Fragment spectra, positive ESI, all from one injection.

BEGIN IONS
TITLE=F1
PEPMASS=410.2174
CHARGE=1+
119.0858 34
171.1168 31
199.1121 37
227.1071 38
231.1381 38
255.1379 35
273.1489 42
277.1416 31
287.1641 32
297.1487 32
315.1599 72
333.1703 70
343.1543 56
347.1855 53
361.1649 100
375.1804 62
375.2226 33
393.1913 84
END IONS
Likely formula C21H28O7 ([M+NH4]+, ion C21H32NO7+). It comes off at 9.0 min.

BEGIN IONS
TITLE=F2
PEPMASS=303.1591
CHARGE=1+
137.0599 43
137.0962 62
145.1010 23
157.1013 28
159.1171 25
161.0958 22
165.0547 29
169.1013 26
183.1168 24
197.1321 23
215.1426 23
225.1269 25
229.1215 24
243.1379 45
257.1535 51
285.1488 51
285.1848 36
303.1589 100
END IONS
Composition C18H23O4+; not identified further. It comes off at 9.2 min.

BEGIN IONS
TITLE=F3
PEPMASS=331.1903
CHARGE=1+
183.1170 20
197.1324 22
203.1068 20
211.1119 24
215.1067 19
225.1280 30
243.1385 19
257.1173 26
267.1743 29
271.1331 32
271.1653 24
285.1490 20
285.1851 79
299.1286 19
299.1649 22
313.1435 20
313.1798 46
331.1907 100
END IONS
Composition C20H27O4+; not identified further. It comes off at 9.1 min.

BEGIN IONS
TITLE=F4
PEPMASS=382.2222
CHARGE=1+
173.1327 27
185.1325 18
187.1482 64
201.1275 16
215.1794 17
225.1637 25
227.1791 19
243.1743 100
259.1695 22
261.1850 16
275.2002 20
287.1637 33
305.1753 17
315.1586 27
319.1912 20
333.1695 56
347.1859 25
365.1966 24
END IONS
Likely formula C20H28O6 ([M+NH4]+, ion C20H32NO6+). It comes off at 9.1 min.

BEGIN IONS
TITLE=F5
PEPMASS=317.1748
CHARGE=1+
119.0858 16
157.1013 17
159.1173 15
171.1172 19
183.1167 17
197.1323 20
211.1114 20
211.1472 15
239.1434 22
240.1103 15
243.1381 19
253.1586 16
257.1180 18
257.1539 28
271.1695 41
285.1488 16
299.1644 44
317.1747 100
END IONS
Composition C19H25O4+; not identified further. It comes off at 9.2 min.

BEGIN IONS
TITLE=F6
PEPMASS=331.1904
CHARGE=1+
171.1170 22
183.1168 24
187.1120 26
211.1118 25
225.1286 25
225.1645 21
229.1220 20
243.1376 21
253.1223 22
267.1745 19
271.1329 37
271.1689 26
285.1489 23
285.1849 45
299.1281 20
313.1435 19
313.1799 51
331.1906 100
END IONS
Composition C20H27O4+; not identified further. It comes off at 9.0 min.

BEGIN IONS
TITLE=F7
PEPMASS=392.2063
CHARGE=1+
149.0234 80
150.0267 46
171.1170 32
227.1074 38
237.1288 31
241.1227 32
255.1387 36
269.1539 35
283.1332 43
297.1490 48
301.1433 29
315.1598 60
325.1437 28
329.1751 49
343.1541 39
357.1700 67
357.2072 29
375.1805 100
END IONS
Likely formula C21H26O6 ([M+NH4]+, ion C21H30NO6+). It comes off at 9.1 min.

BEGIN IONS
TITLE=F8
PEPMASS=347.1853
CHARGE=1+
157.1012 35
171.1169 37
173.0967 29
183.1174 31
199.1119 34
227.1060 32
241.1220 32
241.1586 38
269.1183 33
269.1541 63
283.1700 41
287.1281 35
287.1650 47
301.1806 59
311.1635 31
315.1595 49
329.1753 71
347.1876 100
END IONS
Composition C20H27O5+; not identified further. It comes off at 9.0 min.

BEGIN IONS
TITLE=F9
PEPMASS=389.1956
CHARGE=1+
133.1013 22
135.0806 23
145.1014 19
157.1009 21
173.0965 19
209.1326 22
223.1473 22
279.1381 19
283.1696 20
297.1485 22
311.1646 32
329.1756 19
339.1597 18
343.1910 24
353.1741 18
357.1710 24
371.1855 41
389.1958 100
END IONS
Composition C22H29O6+; not identified further. It comes off at 9.0 min.

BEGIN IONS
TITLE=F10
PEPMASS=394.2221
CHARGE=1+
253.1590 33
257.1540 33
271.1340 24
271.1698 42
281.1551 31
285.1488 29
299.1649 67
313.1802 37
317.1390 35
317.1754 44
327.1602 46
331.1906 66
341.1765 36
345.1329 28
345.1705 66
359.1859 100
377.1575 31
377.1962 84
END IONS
Likely formula C21H28O6 ([M+NH4]+, ion C21H32NO6+). It comes off at 9.0 min.

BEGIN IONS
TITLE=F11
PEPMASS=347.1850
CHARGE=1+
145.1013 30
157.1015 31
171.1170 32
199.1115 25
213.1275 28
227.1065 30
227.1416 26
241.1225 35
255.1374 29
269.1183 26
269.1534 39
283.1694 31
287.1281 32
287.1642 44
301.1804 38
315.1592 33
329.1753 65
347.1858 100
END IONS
Composition C20H27O5+; not identified further. It comes off at 9.2 min.

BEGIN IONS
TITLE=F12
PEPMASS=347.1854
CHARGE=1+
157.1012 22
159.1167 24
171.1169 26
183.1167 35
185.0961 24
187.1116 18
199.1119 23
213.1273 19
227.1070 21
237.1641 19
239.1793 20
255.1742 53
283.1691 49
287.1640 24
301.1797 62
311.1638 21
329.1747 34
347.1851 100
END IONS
Composition C20H27O5+; not identified further. It comes off at 9.1 min.

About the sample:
Source given for the study: environmental samples
Acquired on: Q Exactive
Preparation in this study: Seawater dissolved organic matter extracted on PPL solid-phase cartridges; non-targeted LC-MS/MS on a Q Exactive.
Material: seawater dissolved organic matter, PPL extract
Extract: PPL solid-phase extraction
Setting: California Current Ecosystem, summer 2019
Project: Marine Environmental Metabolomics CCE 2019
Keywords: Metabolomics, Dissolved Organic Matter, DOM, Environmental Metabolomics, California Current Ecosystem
